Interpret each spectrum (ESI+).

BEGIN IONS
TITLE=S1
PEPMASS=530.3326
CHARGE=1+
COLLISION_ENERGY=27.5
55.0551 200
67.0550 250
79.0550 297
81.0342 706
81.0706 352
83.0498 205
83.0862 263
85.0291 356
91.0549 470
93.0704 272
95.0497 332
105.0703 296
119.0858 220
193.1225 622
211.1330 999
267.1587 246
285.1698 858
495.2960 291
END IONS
Ion C27H48NO9+, likely [M+NH4]+ of C27H44O9; structure open.
Peak assignments: 495.2960: C27H43O8+; 285.1698: C15H25O5+; 267.1587: C15H23O4+; 211.1330: C12H19O3+; 193.1225: C12H17O2+; 119.0858: C9H11+; 105.0703: C8H9+; 95.0497: C6H7O+; 93.0704: C7H9+; 91.0549: C7H7+; 85.0291: C4H5O2+; 83.0862: C6H11+; 83.0498: C5H7O+; 81.0706: C6H9+; 81.0342: C5H5O+; 79.0550: C6H7+; 67.0550: C5H7+; 55.0551: C4H7+

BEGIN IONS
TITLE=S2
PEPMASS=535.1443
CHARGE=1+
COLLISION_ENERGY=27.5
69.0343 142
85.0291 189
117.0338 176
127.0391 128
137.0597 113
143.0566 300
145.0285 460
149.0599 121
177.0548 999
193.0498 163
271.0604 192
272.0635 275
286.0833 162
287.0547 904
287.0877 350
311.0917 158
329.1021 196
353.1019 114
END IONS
Ion C25H27O13+, likely [M+H]+ of C25H26O13; structure open.
Peak assignments: 353.1019: C20H17O6+; 329.1021: C18H17O6+; 311.0917: C18H15O5+; 287.0547: C15H11O6+; 286.0833: C16H14O5+•; 271.0604: C15H11O5+; 193.0498: C10H9O4+; 177.0548: C10H9O3+; 149.0599: C9H9O2+; 145.0285: C9H5O2+; 137.0597: C8H9O2+; 127.0391: C6H7O3+; 117.0338: C8H5O+; 85.0291: C4H5O2+; 69.0343: C4H5O+

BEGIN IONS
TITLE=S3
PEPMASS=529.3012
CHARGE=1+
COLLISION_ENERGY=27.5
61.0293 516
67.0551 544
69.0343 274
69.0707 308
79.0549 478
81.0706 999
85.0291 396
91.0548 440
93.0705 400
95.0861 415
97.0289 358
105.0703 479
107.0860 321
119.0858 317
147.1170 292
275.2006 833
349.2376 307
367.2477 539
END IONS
Ion formula C27H45O10+; adduct and structure open.
Peak assignments: 367.2477: C21H35O5+; 349.2376: C21H33O4+; 275.2006: C18H27O2+; 147.1170: C11H15+; 119.0858: C9H11+; 107.0860: C8H11+; 105.0703: C8H9+; 97.0289: C5H5O2+; 95.0861: C7H11+; 93.0705: C7H9+; 91.0548: C7H7+; 85.0291: C4H5O2+; 81.0706: C6H9+; 79.0549: C6H7+; 69.0707: C5H9+; 69.0343: C4H5O+; 67.0551: C5H7+; 61.0293: C2H5O2+
Structure candidates for C27H44O10 [M+H]+, most likely first: CCC=CCC1C(=O)C=CC1CCCCCCCC(=O)OCC(O)COC1OC(CO)C(O)C(O)C1O (0.11); something else (0.89)

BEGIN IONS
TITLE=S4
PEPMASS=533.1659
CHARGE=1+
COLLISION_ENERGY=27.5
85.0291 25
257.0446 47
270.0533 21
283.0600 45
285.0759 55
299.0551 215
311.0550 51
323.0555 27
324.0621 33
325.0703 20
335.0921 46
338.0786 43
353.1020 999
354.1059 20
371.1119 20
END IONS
Ion C26H29O12+, likely [M+H]+ of C26H28O12; structure open.
Peak assignments: 353.1020: C20H17O6+; 335.0921: C20H15O5+; 311.0550: C17H11O6+; 299.0551: C16H11O6+; 285.0759: C16H13O5+; 283.0600: C16H11O5+; 257.0446: C14H9O5+

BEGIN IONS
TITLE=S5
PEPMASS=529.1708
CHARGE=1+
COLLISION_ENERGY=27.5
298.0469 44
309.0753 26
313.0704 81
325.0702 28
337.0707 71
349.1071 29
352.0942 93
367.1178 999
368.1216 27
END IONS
Ion C27H29O11+, likely [M+H]+ of C27H28O11; structure open.
Peak assignments: 367.1178: C21H19O6+; 337.0707: C19H13O6+; 313.0704: C17H13O6+

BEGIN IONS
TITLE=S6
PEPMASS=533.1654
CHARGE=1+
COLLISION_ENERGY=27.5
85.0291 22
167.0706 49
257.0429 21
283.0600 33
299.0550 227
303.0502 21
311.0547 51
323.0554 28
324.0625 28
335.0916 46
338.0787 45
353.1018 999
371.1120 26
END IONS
Ion C26H29O12+, likely [M+H]+ of C26H28O12; structure open.
Peak assignments: 353.1018: C20H17O6+; 335.0916: C20H15O5+; 311.0547: C17H11O6+; 299.0550: C16H11O6+; 167.0706: C9H11O3+

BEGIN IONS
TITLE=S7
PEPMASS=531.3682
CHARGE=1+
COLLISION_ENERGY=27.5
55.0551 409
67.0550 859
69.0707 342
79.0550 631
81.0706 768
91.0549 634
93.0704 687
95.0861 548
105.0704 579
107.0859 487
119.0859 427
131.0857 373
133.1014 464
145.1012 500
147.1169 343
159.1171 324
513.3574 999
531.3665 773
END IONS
Ion formula C32H51O6+; adduct and structure open.
Peak assignments: 531.3665: C32H51O6+ (precursor); 513.3574: C32H49O5+; 159.1171: C12H15+; 147.1169: C11H15+; 145.1012: C11H13+; 133.1014: C10H13+; 131.0857: C10H11+; 119.0859: C9H11+; 107.0859: C8H11+; 105.0704: C8H9+; 95.0861: C7H11+; 93.0704: C7H9+; 91.0549: C7H7+; 81.0706: C6H9+; 79.0550: C6H7+; 69.0707: C5H9+; 67.0550: C5H7+; 55.0551: C4H7+

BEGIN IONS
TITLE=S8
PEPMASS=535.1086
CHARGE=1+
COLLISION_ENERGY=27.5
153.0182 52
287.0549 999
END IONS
Ion formula C24H23O14+; adduct and structure open.
Peak assignments: 287.0549: C15H11O6+; 153.0182: C7H5O4+

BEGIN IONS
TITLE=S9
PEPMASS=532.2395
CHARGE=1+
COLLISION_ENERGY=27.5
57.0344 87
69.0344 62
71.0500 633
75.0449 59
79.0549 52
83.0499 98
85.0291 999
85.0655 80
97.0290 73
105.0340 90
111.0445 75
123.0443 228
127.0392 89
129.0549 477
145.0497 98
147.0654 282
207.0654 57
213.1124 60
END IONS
Ion C24H38NO12+, likely [M+NH4]+ of C24H34O12; structure open.
Peak assignments: 213.1124: C11H17O4+; 207.0654: C11H11O4+; 147.0654: C6H11O4+; 145.0497: C6H9O4+; 129.0549: C6H9O3+; 127.0392: C6H7O3+; 123.0443: C7H7O2+; 111.0445: C6H7O2+; 105.0340: C7H5O+; 97.0290: C5H5O2+; 85.0655: C5H9O+; 85.0291: C4H5O2+; 83.0499: C5H7O+; 79.0549: C6H7+; 75.0449: C3H7O2+; 71.0500: C4H7O+; 69.0344: C4H5O+; 57.0344: C3H5O+

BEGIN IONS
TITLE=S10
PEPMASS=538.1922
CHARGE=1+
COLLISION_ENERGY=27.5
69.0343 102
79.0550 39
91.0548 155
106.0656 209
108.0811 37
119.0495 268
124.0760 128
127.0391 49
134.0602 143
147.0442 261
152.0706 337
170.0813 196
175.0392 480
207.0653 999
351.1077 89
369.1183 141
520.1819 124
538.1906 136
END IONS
Ion C25H32NO12+, likely [M+H]+ of C25H31NO12; structure open.
Peak assignments: 538.1906: C25H32NO12+ (precursor); 520.1819: C25H30NO11+; 369.1183: C17H21O9+; 351.1077: C17H19O8+; 207.0653: C11H11O4+; 175.0392: C10H7O3+; 170.0813: C8H12NO3+; 152.0706: C8H10NO2+; 147.0442: C9H7O2+; 134.0602: C8H8NO+; 127.0391: C6H7O3+; 124.0760: C7H10NO+; 119.0495: C8H7O+; 106.0656: C7H8N+; 91.0548: C7H7+; 69.0343: C4H5O+
Structure candidates for C25H31NO12 [M+H]+, most likely first: COc1cc(C=CC(=O)OCC2OC(OCc3cnc(C)c(O)c3CO)C(O)C(O)C2O)cc(OC)c1O (in silico) (0.15); something else (0.85)

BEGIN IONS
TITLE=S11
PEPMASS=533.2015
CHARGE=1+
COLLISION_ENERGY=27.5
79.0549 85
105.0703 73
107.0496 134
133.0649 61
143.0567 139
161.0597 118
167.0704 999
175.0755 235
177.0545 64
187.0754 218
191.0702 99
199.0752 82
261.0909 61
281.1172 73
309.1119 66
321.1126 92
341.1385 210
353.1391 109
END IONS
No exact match. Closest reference: Dehydrodiconiferyl alcohol 4-O-beta-D-glucopyranoside, COc1cc(C2Oc3c(OC)cc(C=CCO)cc3C2CO)ccc1OC1OC(CO)C(O)C(O)C1O ([M+H-H2O]+ 503.1912), shifted by +30.0106 (+CH2O). 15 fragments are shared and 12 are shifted. That gives C27H33O11+. The scaffold is a hypothesis.
Peak assignments: 353.1391: C21H21O5+; 341.1385: C20H21O5+; 321.1126: C20H17O4+; 309.1119: C19H17O4+; 281.1172: C18H17O3+; 261.0909: C18H13O2+; 199.0752: C13H11O2+; 191.0702: C11H11O3+; 187.0754: C12H11O2+; 175.0755: C11H11O2+; 167.0704: C9H11O3+; 161.0597: C10H9O2+; 133.0649: C9H9O+; 105.0703: C8H9+

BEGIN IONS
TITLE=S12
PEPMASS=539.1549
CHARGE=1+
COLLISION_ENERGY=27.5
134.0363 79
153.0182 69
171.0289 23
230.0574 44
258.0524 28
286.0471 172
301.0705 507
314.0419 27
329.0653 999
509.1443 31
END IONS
Ion C28H27O11+, likely [M+H]+ of C28H26O11; structure open.
Peak assignments: 329.0653: C17H13O7+; 301.0705: C16H13O6+; 286.0471: C15H10O6+•; 153.0182: C7H5O4+
Structure candidates for C28H26O11 [M+H]+, most likely first: 5-MethoxyanthocercinA, COc1ccc(-c2coc3c4c(c(OC)cc3c2=O)OC(c2cc(OC)c(O)c(OC)c2)C(CO)O4)cc1O (0.08); COc1cc2c(cc1OC)C(O)C(Oc1c(OC)cc(-c3cc(=O)c4c(O)cc(O)cc4o3)cc1OC)CO2 (in silico) (0.04); something else (0.88)

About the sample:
Species named by the depositors: Wisteria sinensis
Instrument: Q Exactive
Dataset: Reference metabolome of Wisteria sinensis, several tissues, redundant spectra removed
